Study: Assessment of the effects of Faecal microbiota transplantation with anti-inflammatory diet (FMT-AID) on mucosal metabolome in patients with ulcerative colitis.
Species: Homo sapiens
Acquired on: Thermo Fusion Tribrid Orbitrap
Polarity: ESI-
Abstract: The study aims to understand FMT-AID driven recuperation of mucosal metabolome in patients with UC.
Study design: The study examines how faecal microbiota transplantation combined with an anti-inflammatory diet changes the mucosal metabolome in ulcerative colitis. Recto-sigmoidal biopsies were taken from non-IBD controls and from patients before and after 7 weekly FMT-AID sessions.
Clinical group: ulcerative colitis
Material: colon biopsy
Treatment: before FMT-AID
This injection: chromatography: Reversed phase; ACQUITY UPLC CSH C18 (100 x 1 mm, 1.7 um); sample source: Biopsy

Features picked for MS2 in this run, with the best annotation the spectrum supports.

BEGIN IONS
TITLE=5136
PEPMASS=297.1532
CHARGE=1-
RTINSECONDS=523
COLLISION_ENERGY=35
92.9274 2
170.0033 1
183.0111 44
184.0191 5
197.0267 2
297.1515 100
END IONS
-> Ion C16H25O3S-, likely [M-H]- of C16H26O3S; structure open. Likely class: Benzene and substituted derivatives.
Assigned peaks: 297.1515 = C16H25O3S- precursor | 197.0267 = C9H9O3S- | 184.0191 = C8H8O3S-• | 183.0111 = C8H7O3S-
Chance of each structure for C16H26O3S [M-H]-: 4-decan-3-ylbenzenesulfonic acid, CCCCCCCC(CC)c1ccc(S(=O)(=O)O)cc1 0.19 | 4-decan-2-ylbenzenesulfonic acid, CCCCCCCCC(C)c1ccc(S(=O)(=O)O)cc1 0.07 | 4-decylbenzenesulfonic acid, CCCCCCCCCCc1ccc(S(=O)(=O)O)cc1 0.05 | 4-decan-5-ylbenzenesulfonic acid, CCCCCC(CCCC)c1ccc(S(=O)(=O)O)cc1 0.04 | C10-LAS, CCCCCCC(CCC)c1ccc(S(=O)(=O)O)cc1 0.04 | something else 0.61

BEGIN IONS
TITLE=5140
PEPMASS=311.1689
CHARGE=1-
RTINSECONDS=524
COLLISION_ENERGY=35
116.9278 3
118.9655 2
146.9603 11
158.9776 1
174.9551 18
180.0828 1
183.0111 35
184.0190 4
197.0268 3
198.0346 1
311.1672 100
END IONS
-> Ion C17H27O3S-, likely [M-H]- of C17H28O3S; structure open. Likely class: Benzene and substituted derivatives.
Assigned peaks: 311.1672 = C17H27O3S- precursor | 197.0268 = C9H9O3S- | 184.0190 = C8H8O3S-• | 183.0111 = C8H7O3S-
Chance of each structure for C17H28O3S [M-H]-: 4-undecan-3-ylbenzenesulfonic acid, CCCCCCCCC(CC)c1ccc(S(=O)(=O)O)cc1 0.12 | 4-undecan-6-ylbenzenesulfonic acid, CCCCCC(CCCCC)c1ccc(S(=O)(=O)O)cc1 0.11 | 4-undecan-2-ylbenzenesulfonic acid, CCCCCCCCCC(C)c1ccc(S(=O)(=O)O)cc1 0.06 | C11-LAS, CCCCCCC(CCCC)c1ccc(S(=O)(=O)O)cc1 0.05 | something else 0.66

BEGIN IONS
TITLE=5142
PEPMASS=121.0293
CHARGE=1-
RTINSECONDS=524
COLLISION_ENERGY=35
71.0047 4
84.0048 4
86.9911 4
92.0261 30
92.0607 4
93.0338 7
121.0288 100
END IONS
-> Ion C7H5O2-, likely [M-H]- of C7H6O2; structure open. Likely class: Organooxygen compounds.
Assigned peaks: 121.0288 = C7H5O2- precursor | 93.0338 = C6H5O- loss of CO | 92.0261 = C6H4O-•
Chance of each structure for C7H6O2 [M-H]-: 4-hydroxybenzaldehyde, O=Cc1ccc(O)cc1 0.30 | 3-Hydroxybenzaldehyde, O=Cc1cccc(O)c1 0.25 | 3-(hydroxymethylidene)cyclopenta-1,4-diene-1-carbaldehyde, O=CC1=CC(=CO)C=C1 0.24 | something else 0.21

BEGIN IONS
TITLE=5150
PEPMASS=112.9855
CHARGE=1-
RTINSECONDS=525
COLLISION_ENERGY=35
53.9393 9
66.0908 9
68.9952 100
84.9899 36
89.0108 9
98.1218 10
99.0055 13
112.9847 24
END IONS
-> Ion formula C2F3O2-; adduct and structure open.
Assigned peaks: 112.9847 = C2F3O2- precursor | 84.9899 = CF3O- loss of CO | 68.9952 = CF3- loss of CO2

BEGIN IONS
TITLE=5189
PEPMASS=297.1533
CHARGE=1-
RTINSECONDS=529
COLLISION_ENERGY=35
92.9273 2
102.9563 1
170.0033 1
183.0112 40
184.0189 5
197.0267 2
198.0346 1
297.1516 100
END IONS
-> Ion C16H25O3S-, likely [M-H]- of C16H26O3S; structure open. Likely class: Benzene and substituted derivatives.
Assigned peaks: 297.1516 = C16H25O3S- precursor | 197.0267 = C9H9O3S- | 184.0189 = C8H8O3S-• | 183.0112 = C8H7O3S-
Chance of each structure for C16H26O3S [M-H]-: 4-decan-3-ylbenzenesulfonic acid, CCCCCCCC(CC)c1ccc(S(=O)(=O)O)cc1 0.19 | 4-decan-2-ylbenzenesulfonic acid, CCCCCCCCC(C)c1ccc(S(=O)(=O)O)cc1 0.07 | 4-decylbenzenesulfonic acid, CCCCCCCCCCc1ccc(S(=O)(=O)O)cc1 0.05 | 4-decan-5-ylbenzenesulfonic acid, CCCCCC(CCCC)c1ccc(S(=O)(=O)O)cc1 0.04 | C10-LAS, CCCCCCC(CCC)c1ccc(S(=O)(=O)O)cc1 0.04 | something else 0.61

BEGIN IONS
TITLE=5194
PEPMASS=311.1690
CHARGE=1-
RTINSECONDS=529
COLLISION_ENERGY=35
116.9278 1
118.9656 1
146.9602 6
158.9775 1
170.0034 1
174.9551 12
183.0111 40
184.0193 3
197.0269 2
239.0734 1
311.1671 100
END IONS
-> Ion C17H27O3S-, likely [M-H]- of C17H28O3S; structure open. Likely class: Benzene and substituted derivatives.
Assigned peaks: 311.1671 = C17H27O3S- precursor | 197.0269 = C9H9O3S- | 183.0111 = C8H7O3S-
Chance of each structure for C17H28O3S [M-H]-: 4-undecan-3-ylbenzenesulfonic acid, CCCCCCCCC(CC)c1ccc(S(=O)(=O)O)cc1 0.12 | 4-undecan-6-ylbenzenesulfonic acid, CCCCCC(CCCCC)c1ccc(S(=O)(=O)O)cc1 0.11 | 4-undecan-2-ylbenzenesulfonic acid, CCCCCCCCCC(C)c1ccc(S(=O)(=O)O)cc1 0.06 | C11-LAS, CCCCCCC(CCCC)c1ccc(S(=O)(=O)O)cc1 0.05 | something else 0.66

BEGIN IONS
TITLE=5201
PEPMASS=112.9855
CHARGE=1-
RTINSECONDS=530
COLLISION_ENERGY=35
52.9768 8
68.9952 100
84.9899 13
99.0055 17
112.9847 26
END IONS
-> Ion formula C2F3O2-; adduct and structure open.
Assigned peaks: 112.9847 = C2F3O2- precursor | 84.9899 = CF3O- loss of CO | 68.9952 = CF3- loss of CO2

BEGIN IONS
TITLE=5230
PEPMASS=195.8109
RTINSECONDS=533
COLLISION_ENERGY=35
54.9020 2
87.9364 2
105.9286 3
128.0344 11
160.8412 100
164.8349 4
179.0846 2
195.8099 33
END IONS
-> Not annotated.

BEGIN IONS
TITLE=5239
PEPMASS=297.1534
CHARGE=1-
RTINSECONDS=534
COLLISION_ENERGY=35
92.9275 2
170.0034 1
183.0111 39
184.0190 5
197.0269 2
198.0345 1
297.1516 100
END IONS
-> Ion C16H25O3S-, likely [M-H]- of C16H26O3S; structure open. Likely class: Benzene and substituted derivatives.
Assigned peaks: 297.1516 = C16H25O3S- precursor | 184.0190 = C8H8O3S-• | 183.0111 = C8H7O3S-
Chance of each structure for C16H26O3S [M-H]-: 4-decan-3-ylbenzenesulfonic acid, CCCCCCCC(CC)c1ccc(S(=O)(=O)O)cc1 0.19 | 4-decan-2-ylbenzenesulfonic acid, CCCCCCCCC(C)c1ccc(S(=O)(=O)O)cc1 0.07 | 4-decylbenzenesulfonic acid, CCCCCCCCCCc1ccc(S(=O)(=O)O)cc1 0.05 | 4-decan-5-ylbenzenesulfonic acid, CCCCCC(CCCC)c1ccc(S(=O)(=O)O)cc1 0.04 | C10-LAS, CCCCCCC(CCC)c1ccc(S(=O)(=O)O)cc1 0.04 | something else 0.61

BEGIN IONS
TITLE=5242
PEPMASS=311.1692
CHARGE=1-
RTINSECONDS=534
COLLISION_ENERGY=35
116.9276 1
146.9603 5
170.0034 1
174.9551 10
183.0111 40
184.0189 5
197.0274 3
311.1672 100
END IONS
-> Ion C17H27O3S-, likely [M-H]- of C17H28O3S; structure open. Likely class: Benzene and substituted derivatives.
Assigned peaks: 311.1672 = C17H27O3S- precursor | 197.0274 = C9H9O3S- | 184.0189 = C8H8O3S-• | 183.0111 = C8H7O3S-
Chance of each structure for C17H28O3S [M-H]-: 4-undecan-3-ylbenzenesulfonic acid, CCCCCCCCC(CC)c1ccc(S(=O)(=O)O)cc1 0.12 | 4-undecan-6-ylbenzenesulfonic acid, CCCCCC(CCCCC)c1ccc(S(=O)(=O)O)cc1 0.11 | 4-undecan-2-ylbenzenesulfonic acid, CCCCCCCCCC(C)c1ccc(S(=O)(=O)O)cc1 0.06 | C11-LAS, CCCCCCC(CCCC)c1ccc(S(=O)(=O)O)cc1 0.05 | something else 0.66

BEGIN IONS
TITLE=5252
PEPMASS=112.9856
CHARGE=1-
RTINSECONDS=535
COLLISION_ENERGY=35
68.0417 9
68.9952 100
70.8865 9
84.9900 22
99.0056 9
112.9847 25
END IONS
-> Ion formula C2F3O2-; adduct and structure open.
Assigned peaks: 112.9847 = C2F3O2- precursor | 84.9900 = CF3O- loss of CO | 68.9952 = CF3- loss of CO2

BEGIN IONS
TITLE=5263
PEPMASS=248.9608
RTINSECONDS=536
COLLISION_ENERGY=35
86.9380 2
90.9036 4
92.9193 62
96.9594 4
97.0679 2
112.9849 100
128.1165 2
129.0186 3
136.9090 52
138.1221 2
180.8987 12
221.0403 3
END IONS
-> No confident match or formula.

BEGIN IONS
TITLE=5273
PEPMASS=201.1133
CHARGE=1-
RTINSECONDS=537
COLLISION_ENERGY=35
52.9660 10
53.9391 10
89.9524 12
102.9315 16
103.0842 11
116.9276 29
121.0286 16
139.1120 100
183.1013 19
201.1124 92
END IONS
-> Ion formula C10H17O4-; adduct and structure open.
Assigned peaks: 201.1124 = C10H17O4- precursor | 183.1013 = C10H15O3- loss of H2O | 139.1120 = C9H15O- loss of CH2O3 | 121.0286 = C7H5O2- loss of C3H12O2

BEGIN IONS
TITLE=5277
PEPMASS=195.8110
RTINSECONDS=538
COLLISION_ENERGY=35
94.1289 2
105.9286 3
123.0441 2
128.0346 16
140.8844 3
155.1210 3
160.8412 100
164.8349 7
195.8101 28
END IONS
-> No confident match or formula.

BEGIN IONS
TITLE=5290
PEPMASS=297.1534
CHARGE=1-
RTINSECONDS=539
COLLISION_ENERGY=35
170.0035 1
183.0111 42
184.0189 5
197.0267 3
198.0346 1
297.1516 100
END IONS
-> Ion C16H25O3S-, likely [M-H]- of C16H26O3S; structure open. Likely class: Benzene and substituted derivatives.
Assigned peaks: 297.1516 = C16H25O3S- precursor | 197.0267 = C9H9O3S- | 184.0189 = C8H8O3S-• | 183.0111 = C8H7O3S-
Chance of each structure for C16H26O3S [M-H]-: 4-decan-3-ylbenzenesulfonic acid, CCCCCCCC(CC)c1ccc(S(=O)(=O)O)cc1 0.19 | 4-decan-2-ylbenzenesulfonic acid, CCCCCCCCC(C)c1ccc(S(=O)(=O)O)cc1 0.07 | 4-decylbenzenesulfonic acid, CCCCCCCCCCc1ccc(S(=O)(=O)O)cc1 0.05 | 4-decan-5-ylbenzenesulfonic acid, CCCCCC(CCCC)c1ccc(S(=O)(=O)O)cc1 0.04 | C10-LAS, CCCCCCC(CCC)c1ccc(S(=O)(=O)O)cc1 0.04 | something else 0.61

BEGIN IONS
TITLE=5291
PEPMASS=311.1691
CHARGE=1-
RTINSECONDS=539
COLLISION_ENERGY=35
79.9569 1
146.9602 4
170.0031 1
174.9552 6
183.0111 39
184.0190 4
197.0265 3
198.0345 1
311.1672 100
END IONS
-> Ion C17H27O3S-, likely [M-H]- of C17H28O3S; structure open. Likely class: Benzene and substituted derivatives.
Assigned peaks: 311.1672 = C17H27O3S- precursor | 197.0265 = C9H9O3S- | 184.0190 = C8H8O3S-• | 183.0111 = C8H7O3S-
Chance of each structure for C17H28O3S [M-H]-: 4-undecan-3-ylbenzenesulfonic acid, CCCCCCCCC(CC)c1ccc(S(=O)(=O)O)cc1 0.12 | 4-undecan-6-ylbenzenesulfonic acid, CCCCCC(CCCCC)c1ccc(S(=O)(=O)O)cc1 0.11 | 4-undecan-2-ylbenzenesulfonic acid, CCCCCCCCCC(C)c1ccc(S(=O)(=O)O)cc1 0.06 | C11-LAS, CCCCCCC(CCCC)c1ccc(S(=O)(=O)O)cc1 0.05 | something else 0.66

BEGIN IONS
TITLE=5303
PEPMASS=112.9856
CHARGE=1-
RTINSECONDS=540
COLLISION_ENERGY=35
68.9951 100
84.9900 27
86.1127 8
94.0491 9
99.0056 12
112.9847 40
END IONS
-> Ion formula C2F3O2-; adduct and structure open.
Assigned peaks: 112.9847 = C2F3O2- precursor | 84.9900 = CF3O- loss of CO | 68.9951 = CF3- loss of CO2

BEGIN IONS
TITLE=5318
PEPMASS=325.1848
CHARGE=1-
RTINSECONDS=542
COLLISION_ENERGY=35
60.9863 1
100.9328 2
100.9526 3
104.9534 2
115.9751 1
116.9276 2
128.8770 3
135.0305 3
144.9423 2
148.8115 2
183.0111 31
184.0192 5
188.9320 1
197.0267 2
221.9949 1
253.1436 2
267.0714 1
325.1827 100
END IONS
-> Ion C18H29O3S-, likely [M-H]- of C18H30O3S; structure open. Likely class: Benzene and substituted derivatives.
Assigned peaks: 325.1827 = C18H29O3S- precursor | 197.0267 = C9H9O3S- | 184.0192 = C8H8O3S-• | 183.0111 = C8H7O3S-
Chance of each structure for C18H30O3S [M-H]-: Dodecylbenzenesulfonic acid, CCCCCCCCCCCCc1ccc(S(=O)(=O)O)cc1 0.30 | 4-dodecan-3-ylbenzenesulfonic acid, CCCCCCCCCC(CC)c1ccc(S(=O)(=O)O)cc1 0.17 | 2-dodecylbenzenesulfonic acid, CCCCCCCCCCCCc1ccccc1S(=O)(=O)O 0.04 | something else 0.49

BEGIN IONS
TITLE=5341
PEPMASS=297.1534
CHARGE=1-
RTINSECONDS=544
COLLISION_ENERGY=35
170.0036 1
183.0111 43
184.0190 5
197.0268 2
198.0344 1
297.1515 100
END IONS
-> Ion C16H25O3S-, likely [M-H]- of C16H26O3S; structure open. Likely class: Benzene and substituted derivatives.
Assigned peaks: 297.1515 = C16H25O3S- precursor | 197.0268 = C9H9O3S- | 184.0190 = C8H8O3S-• | 183.0111 = C8H7O3S-
Chance of each structure for C16H26O3S [M-H]-: 4-decan-3-ylbenzenesulfonic acid, CCCCCCCC(CC)c1ccc(S(=O)(=O)O)cc1 0.19 | 4-decan-2-ylbenzenesulfonic acid, CCCCCCCCC(C)c1ccc(S(=O)(=O)O)cc1 0.07 | 4-decylbenzenesulfonic acid, CCCCCCCCCCc1ccc(S(=O)(=O)O)cc1 0.05 | 4-decan-5-ylbenzenesulfonic acid, CCCCCC(CCCC)c1ccc(S(=O)(=O)O)cc1 0.04 | C10-LAS, CCCCCCC(CCC)c1ccc(S(=O)(=O)O)cc1 0.04 | something else 0.61

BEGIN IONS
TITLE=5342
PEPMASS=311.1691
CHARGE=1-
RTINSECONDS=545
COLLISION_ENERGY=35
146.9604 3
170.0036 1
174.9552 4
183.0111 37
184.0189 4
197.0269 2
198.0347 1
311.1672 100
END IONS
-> Ion C17H27O3S-, likely [M-H]- of C17H28O3S; structure open. Likely class: Benzene and substituted derivatives.
Assigned peaks: 311.1672 = C17H27O3S- precursor | 197.0269 = C9H9O3S- | 184.0189 = C8H8O3S-• | 183.0111 = C8H7O3S-
Chance of each structure for C17H28O3S [M-H]-: 4-undecan-3-ylbenzenesulfonic acid, CCCCCCCCC(CC)c1ccc(S(=O)(=O)O)cc1 0.12 | 4-undecan-6-ylbenzenesulfonic acid, CCCCCC(CCCCC)c1ccc(S(=O)(=O)O)cc1 0.11 | 4-undecan-2-ylbenzenesulfonic acid, CCCCCCCCCC(C)c1ccc(S(=O)(=O)O)cc1 0.06 | C11-LAS, CCCCCCC(CCCC)c1ccc(S(=O)(=O)O)cc1 0.05 | something else 0.66

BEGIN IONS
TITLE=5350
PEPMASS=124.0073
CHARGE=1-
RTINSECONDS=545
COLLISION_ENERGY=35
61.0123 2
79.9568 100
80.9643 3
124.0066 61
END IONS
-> Ion C2H6NO3S-, likely [M-H]- of C2H7NO3S; structure open.
Chance of each structure for C2H7NO3S [M-H]-: Taurine, NCCS(=O)(=O)O 0.48 | dimethylsulfamic acid, CN(C)S(=O)(=O)O 0.10 | something else 0.42

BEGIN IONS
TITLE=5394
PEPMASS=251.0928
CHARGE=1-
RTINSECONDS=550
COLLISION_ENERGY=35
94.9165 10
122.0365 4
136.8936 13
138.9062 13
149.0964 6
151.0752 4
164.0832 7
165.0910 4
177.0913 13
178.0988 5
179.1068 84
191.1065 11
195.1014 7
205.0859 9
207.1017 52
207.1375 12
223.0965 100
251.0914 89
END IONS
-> Ion formula C13H15O5-; adduct and structure open.
Assigned peaks: 251.0914 = C13H15O5- precursor | 223.0965 = C12H15O4- loss of CO | 207.1017 = C12H15O3- loss of CO2 | 205.0859 = C12H13O3- loss of CH2O2 | 195.1014 = C11H15O3- loss of C2O2 | 179.1068 = C11H15O2- loss of C2O3 | 177.0913 = C11H13O2- loss of C2H2O3 | 165.0910 = C10H13O2- loss of C3H2O3 | 149.0964 = C10H13O-

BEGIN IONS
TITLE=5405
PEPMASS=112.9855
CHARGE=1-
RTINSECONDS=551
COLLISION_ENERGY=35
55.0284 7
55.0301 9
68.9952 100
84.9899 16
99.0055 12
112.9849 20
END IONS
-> Ion formula C2F3O2-; adduct and structure open.
Assigned peaks: 112.9849 = C2F3O2- precursor | 84.9899 = CF3O- loss of CO | 68.9952 = CF3- loss of CO2

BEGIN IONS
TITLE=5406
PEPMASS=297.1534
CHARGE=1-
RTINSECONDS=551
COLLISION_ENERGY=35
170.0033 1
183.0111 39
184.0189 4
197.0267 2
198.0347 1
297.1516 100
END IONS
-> Ion C16H25O3S-, likely [M-H]- of C16H26O3S; structure open. Likely class: Benzene and substituted derivatives.
Assigned peaks: 297.1516 = C16H25O3S- precursor | 197.0267 = C9H9O3S- | 184.0189 = C8H8O3S-• | 183.0111 = C8H7O3S-
Chance of each structure for C16H26O3S [M-H]-: 4-decan-3-ylbenzenesulfonic acid, CCCCCCCC(CC)c1ccc(S(=O)(=O)O)cc1 0.19 | 4-decan-2-ylbenzenesulfonic acid, CCCCCCCCC(C)c1ccc(S(=O)(=O)O)cc1 0.07 | 4-decylbenzenesulfonic acid, CCCCCCCCCCc1ccc(S(=O)(=O)O)cc1 0.05 | 4-decan-5-ylbenzenesulfonic acid, CCCCCC(CCCC)c1ccc(S(=O)(=O)O)cc1 0.04 | C10-LAS, CCCCCCC(CCC)c1ccc(S(=O)(=O)O)cc1 0.04 | something else 0.61

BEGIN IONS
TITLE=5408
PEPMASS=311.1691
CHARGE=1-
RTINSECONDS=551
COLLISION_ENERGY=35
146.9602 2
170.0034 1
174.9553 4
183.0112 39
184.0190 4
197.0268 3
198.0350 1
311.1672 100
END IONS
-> Ion C17H27O3S-, likely [M-H]- of C17H28O3S; structure open. Likely class: Benzene and substituted derivatives.
Assigned peaks: 311.1672 = C17H27O3S- precursor | 197.0268 = C9H9O3S- | 183.0112 = C8H7O3S-
Chance of each structure for C17H28O3S [M-H]-: 4-undecan-3-ylbenzenesulfonic acid, CCCCCCCCC(CC)c1ccc(S(=O)(=O)O)cc1 0.13 | 4-undecan-6-ylbenzenesulfonic acid, CCCCCC(CCCCC)c1ccc(S(=O)(=O)O)cc1 0.11 | C11-LAS, CCCCCCC(CCCC)c1ccc(S(=O)(=O)O)cc1 0.07 | 4-undecan-2-ylbenzenesulfonic acid, CCCCCCCCCC(C)c1ccc(S(=O)(=O)O)cc1 0.07 | something else 0.62

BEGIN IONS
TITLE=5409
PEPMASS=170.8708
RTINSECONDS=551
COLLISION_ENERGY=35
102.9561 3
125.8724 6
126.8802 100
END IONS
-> Unknown.

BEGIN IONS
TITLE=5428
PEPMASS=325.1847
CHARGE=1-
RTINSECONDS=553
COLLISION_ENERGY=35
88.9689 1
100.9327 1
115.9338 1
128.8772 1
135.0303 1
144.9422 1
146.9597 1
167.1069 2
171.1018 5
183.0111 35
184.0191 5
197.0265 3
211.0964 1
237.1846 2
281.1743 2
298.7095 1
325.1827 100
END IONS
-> Ion C18H29O3S-, likely [M-H]- of C18H30O3S; structure open. Likely class: Benzene and substituted derivatives.
Assigned peaks: 325.1827 = C18H29O3S- precursor | 237.1846 = C15H25O2- loss of C3H4OS | 197.0265 = C9H9O3S- | 184.0191 = C8H8O3S-• | 183.0111 = C8H7O3S- | 171.1018 = C9H15O3- | 167.1069 = C10H15O2-
Chance of each structure for C18H30O3S [M-H]-: 4-dodecan-2-ylbenzenesulfonic acid, CCCCCCCCCCC(C)c1ccc(S(=O)(=O)O)cc1 0.24 | 4-dodecan-3-ylbenzenesulfonic acid, CCCCCCCCCC(CC)c1ccc(S(=O)(=O)O)cc1 0.23 | Dodecylbenzenesulfonic acid, CCCCCCCCCCCCc1ccc(S(=O)(=O)O)cc1 0.05 | something else 0.48

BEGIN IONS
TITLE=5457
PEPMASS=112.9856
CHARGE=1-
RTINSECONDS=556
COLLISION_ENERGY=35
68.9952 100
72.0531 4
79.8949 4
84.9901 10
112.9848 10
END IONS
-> Ion formula C2F3O2-; adduct and structure open. Likely class: Carboxylic acids and derivatives.
Assigned peaks: 112.9848 = C2F3O2- precursor | 84.9901 = CF3O- loss of CO | 68.9952 = CF3- loss of CO2

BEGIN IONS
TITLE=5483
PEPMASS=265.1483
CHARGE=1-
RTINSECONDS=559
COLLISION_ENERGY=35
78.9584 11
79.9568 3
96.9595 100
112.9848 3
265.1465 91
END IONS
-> [M-H]- of C12H26O4S: Dodecyl sulfate, CCCCCCCCCCCCOS(=O)(=O)O, or an isomer much like it. Likely class: Organic sulfuric acids and derivatives.
Assigned peaks: 265.1465 = C12H25O4S- precursor | 96.9595 = HO4S-
Chance of each structure for C12H26O4S [M-H]-: Dodecyl sulfate, CCCCCCCCCCCCOS(=O)(=O)O 0.90 | something else 0.10
